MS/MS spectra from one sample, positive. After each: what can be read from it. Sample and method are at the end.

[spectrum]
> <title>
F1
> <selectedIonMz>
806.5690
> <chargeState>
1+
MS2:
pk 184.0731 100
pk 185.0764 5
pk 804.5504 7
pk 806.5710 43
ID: [M+H]+ of PC 38:6, C46H80NO8P (rule-based lipid annotation). Sum composition; the individual chains are not resolved. Observed at 429 s.
Peak assignments: 184.0731 = C5H15NO4P+; 806.5710 = C46H81NO8P+ precursor

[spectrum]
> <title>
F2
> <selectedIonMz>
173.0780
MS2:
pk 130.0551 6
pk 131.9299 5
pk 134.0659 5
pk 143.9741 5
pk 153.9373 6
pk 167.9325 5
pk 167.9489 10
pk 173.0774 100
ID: Unassigned. Observed at 455 s.

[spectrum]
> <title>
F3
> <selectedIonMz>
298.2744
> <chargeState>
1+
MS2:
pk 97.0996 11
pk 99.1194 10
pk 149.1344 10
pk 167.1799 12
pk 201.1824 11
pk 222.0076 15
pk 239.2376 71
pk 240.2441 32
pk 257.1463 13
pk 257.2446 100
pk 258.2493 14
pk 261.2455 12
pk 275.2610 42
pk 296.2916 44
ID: Ion formula C18H36NO2+; adduct and structure open. Confidence 0.92. Observed at 464 s.
Peak assignments: 97.0996 = C7H13+; 167.1799 = C12H23+; 239.2376 = C16H31O+ (loss of C2H5NO); 257.2446 = C16H33O2+ (loss of C2H3N); 261.2455 = C18H31N+•

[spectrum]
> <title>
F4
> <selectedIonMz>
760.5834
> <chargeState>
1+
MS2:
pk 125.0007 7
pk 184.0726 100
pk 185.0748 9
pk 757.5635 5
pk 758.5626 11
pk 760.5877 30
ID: Fragments are those of a phosphatidylcholine. Mass fits PC 34:1, C42H82NO8P, as [M+H]+. Only the total of carbons and double bonds is known. Observed at 464 s.
Peak assignments: 184.0726 = C5H15NO4P+; 760.5877 = C42H83NO8P+ precursor

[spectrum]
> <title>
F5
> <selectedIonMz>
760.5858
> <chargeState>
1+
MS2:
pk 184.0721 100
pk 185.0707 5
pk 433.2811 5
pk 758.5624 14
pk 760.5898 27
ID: Fragments are those of a phosphatidylcholine. Mass fits PC 34:1, C42H82NO8P, as [M+H]+. Sum composition; the individual chains are not resolved. Observed at 467 s.
Peak assignments: 184.0721 = C5H15NO4P+; 760.5898 = C42H83NO8P+ precursor

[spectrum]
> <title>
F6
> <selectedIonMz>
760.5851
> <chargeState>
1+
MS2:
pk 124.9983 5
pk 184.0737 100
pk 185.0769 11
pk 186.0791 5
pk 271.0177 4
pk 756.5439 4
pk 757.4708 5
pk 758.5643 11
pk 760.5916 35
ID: phosphatidylcholine; PC 34:1; C42H82NO8P; [M+H]+. Only the total of carbons and double bonds is known. Observed at 468 s.
Peak assignments: 124.9983 = C2H6O4P+

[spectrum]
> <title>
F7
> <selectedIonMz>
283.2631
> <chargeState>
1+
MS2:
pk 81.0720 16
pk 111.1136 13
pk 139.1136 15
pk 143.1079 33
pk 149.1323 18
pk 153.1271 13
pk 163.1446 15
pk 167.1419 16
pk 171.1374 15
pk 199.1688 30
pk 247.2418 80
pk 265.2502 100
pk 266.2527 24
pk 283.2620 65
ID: Ion formula C18H35O2+; adduct and structure open. Likely class: Fatty Acyls. Confidence 1.00. Observed at 477 s.
Peak assignments: 149.1323 = C11H17+; 153.1271 = C10H17O+; 167.1419 = C11H19O+; 171.1374 = C10H19O2+; 199.1688 = C12H23O2+ (loss of C6H12); 247.2418 = C18H31+ (loss of 2 H2O); 265.2502 = C18H33O+ (loss of H2O); 283.2620 = C18H35O2+ precursor

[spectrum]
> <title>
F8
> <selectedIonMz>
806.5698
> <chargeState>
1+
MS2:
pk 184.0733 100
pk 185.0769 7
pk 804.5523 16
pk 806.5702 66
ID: [M+H]+ of PC 38:6, C46H80NO8P (rule-based lipid annotation). Sum composition; the individual chains are not resolved. Observed at 484 s.
Peak assignments: 184.0733 = C5H15NO4P+; 806.5702 = C46H81NO8P+ precursor

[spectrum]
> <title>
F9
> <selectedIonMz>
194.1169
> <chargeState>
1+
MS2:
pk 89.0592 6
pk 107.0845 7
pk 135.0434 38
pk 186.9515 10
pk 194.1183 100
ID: Ion formula C11H16NO2+; adduct and structure open. Confidence 0.99. Observed at 493 s.
Peak assignments: 107.0845 = C8H11+ (loss of C3H5NO2); 135.0434 = C8H7O2+ (loss of C3H9N); 194.1183 = C11H16NO2+ precursor

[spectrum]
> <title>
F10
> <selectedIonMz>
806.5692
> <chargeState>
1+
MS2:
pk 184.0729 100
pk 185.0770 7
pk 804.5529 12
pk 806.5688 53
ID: PC 38:6, C46H80NO8P, [M+H]+; phosphatidylcholine by its class-specific fragments. Observed at 497 s.
Peak assignments: 184.0729 = C5H15NO4P+; 806.5688 = C46H81NO8P+ precursor

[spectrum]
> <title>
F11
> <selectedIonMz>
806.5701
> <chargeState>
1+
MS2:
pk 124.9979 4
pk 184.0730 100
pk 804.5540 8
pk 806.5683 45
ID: PC 38:6, C46H80NO8P, [M+H]+; phosphatidylcholine by its class-specific fragments. Only the total of carbons and double bonds is known. Observed at 497 s.
Peak assignments: 184.0730 = C5H15NO4P+; 806.5683 = C46H81NO8P+ precursor

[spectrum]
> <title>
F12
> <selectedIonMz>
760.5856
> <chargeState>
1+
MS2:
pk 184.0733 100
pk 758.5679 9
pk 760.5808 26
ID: phosphatidylcholine; PC 34:1; C42H82NO8P; [M+H]+. Observed at 500 s.
Peak assignments: 184.0733 = C5H15NO4P+; 760.5808 = C42H83NO8P+ precursor

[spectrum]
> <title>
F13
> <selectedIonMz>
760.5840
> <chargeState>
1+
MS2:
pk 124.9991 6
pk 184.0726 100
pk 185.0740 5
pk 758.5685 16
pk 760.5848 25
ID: [M+H]+ of PC 34:1, C42H82NO8P (rule-based lipid annotation). Observed at 517 s.
Peak assignments: 124.9991 = C2H6O4P+; 184.0726 = C5H15NO4P+; 760.5848 = C42H83NO8P+ precursor

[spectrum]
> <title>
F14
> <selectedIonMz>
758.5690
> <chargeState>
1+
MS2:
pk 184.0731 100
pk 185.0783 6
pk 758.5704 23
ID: Level 3: PC 34:2 | C42H80NO8P | [M+H]+. Sum composition; the individual chains are not resolved. Observed at 519 s.
Peak assignments: 184.0731 = C5H15NO4P+; 758.5704 = C42H81NO8P+ precursor

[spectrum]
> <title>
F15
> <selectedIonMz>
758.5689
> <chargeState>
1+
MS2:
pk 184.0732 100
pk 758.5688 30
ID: [M+H]+ of PC 34:2, C42H80NO8P (rule-based lipid annotation). Observed at 520 s.
Peak assignments: 184.0732 = C5H15NO4P+; 758.5688 = C42H81NO8P+ precursor

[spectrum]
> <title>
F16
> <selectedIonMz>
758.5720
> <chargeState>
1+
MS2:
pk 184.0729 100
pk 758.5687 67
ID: PC 34:2, C42H80NO8P, [M+H]+; phosphatidylcholine by its class-specific fragments. Observed at 524 s.
Peak assignments: 184.0729 = C5H15NO4P+; 758.5687 = C42H81NO8P+ precursor

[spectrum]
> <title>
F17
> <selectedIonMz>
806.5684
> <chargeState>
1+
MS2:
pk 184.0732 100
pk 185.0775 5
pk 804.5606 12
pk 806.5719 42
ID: PC 38:6, C46H80NO8P, [M+H]+; phosphatidylcholine by its class-specific fragments. Sum composition; the individual chains are not resolved. Observed at 528 s.
Peak assignments: 184.0732 = C5H15NO4P+; 806.5719 = C46H81NO8P+ precursor

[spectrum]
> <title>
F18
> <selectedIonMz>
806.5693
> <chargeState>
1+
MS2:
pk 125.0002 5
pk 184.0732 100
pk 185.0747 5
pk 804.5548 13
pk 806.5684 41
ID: Likely formula C46H80NO8P ([M+H]+, ion C46H81NO8P+). Likely class: Glycerophospholipids. Confidence 0.94. Observed at 529 s.
Peak assignments: 125.0002 = C2H6O4P+; 184.0732 = C5H15NO4P+; 806.5684 = C46H81NO8P+ precursor

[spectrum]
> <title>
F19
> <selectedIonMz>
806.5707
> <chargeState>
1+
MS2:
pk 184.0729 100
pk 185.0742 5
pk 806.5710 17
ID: Likely formula C46H80NO8P ([M+H]+, ion C46H81NO8P+). Likely class: Glycerophospholipids. Confidence 0.94. Observed at 531 s.
Peak assignments: 184.0729 = C5H15NO4P+; 806.5710 = C46H81NO8P+ precursor

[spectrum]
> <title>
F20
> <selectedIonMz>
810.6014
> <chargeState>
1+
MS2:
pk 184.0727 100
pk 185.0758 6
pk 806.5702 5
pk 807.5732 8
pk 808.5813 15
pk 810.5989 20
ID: Likely formula C46H84NO8P ([M+H]+, ion C46H85NO8P+). Likely class: Glycerophospholipids. Confidence 0.98. Observed at 555 s.
Peak assignments: 184.0727 = C5H15NO4P+; 810.5989 = C46H85NO8P+ precursor

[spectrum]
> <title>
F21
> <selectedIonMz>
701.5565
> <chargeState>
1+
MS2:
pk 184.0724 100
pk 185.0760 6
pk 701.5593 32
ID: sphingomyelin; SM 34:2;O2; C39H77N2O6P; [M+H]+. Sum composition; the individual chains are not resolved. Observed at 560 s.
Peak assignments: 184.0724 = C5H15NO4P+; 701.5593 = C39H78N2O6P+ precursor

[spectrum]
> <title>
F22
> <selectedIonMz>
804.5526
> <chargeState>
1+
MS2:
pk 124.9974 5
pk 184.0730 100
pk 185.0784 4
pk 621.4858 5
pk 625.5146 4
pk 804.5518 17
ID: [M+H]+ of PC 38:7, C46H78NO8P. Confidence 0.92. Observed at 560 s.
Peak assignments: 184.0730 = C5H15NO4P+; 804.5518 = C46H79NO8P+ precursor

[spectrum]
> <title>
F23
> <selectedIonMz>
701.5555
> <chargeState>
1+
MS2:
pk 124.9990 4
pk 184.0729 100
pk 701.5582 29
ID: SM 34:2;O2, C39H77N2O6P, [M+H]+; sphingomyelin by its class-specific fragments. Observed at 561 s.
Peak assignments: 124.9990 = C2H6O4P+; 184.0729 = C5H15NO4P+; 701.5582 = C39H78N2O6P+ precursor

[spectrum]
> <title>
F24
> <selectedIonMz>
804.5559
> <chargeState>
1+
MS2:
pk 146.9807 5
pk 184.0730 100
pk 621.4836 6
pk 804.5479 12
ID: [M+H]+ of PC 38:7, C46H78NO8P. Confidence 0.92. Observed at 563 s.
Peak assignments: 184.0730 = C5H15NO4P+; 804.5479 = C46H79NO8P+ precursor

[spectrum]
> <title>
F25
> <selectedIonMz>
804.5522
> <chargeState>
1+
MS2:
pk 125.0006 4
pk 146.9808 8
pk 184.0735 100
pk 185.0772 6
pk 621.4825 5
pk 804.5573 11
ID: [M+H]+ of PC 38:7, C46H78NO8P. Confidence 0.94. Observed at 566 s.
Peak assignments: 184.0735 = C5H15NO4P+; 804.5573 = C46H79NO8P+ precursor

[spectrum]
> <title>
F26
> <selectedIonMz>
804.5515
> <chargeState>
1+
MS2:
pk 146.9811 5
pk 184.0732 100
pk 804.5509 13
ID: [M+H]+ of PC 38:7, C46H78NO8P. Confidence 0.98. Observed at 568 s.
Peak assignments: 184.0732 = C5H15NO4P+; 804.5509 = C46H79NO8P+ precursor

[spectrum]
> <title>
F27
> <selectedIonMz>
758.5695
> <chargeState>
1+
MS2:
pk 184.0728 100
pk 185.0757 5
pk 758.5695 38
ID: phosphatidylcholine; PC 34:2; C42H80NO8P; [M+H]+. Observed at 581 s.
Peak assignments: 184.0728 = C5H15NO4P+; 758.5695 = C42H81NO8P+ precursor

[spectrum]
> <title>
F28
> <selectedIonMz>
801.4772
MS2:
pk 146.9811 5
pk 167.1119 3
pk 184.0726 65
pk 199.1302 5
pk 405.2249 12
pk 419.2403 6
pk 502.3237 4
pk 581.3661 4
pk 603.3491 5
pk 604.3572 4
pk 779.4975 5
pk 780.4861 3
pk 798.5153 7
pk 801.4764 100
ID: Not annotated. Observed at 593 s.

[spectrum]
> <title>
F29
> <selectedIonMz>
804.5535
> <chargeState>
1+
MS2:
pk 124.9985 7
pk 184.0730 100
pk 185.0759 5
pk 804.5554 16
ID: [M+H]+ of PC 38:7, C46H78NO8P. Confidence 0.98. Observed at 613 s.
Peak assignments: 124.9985 = C2H6O4P+; 184.0730 = C5H15NO4P+; 804.5554 = C46H79NO8P+ precursor

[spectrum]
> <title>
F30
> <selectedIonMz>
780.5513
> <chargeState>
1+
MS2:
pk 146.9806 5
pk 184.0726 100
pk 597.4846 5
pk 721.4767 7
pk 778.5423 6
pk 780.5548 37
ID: Ion formula C42H80NNaO8P+; adduct and structure open. Likely class: Glycerophospholipids. Another ion of the same compound would help confirm this. Confidence 0.96. Observed at 617 s.
Peak assignments: 146.9806 = C2H5NaO4P+; 721.4767 = C39H71NaO8P+ (loss of C3H9N); 780.5548 = C42H80NNaO8P+ precursor

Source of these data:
Source: Mus musculus
Mass spectrometer: maXis
Run details: health: autism spectrum disorder model
Project: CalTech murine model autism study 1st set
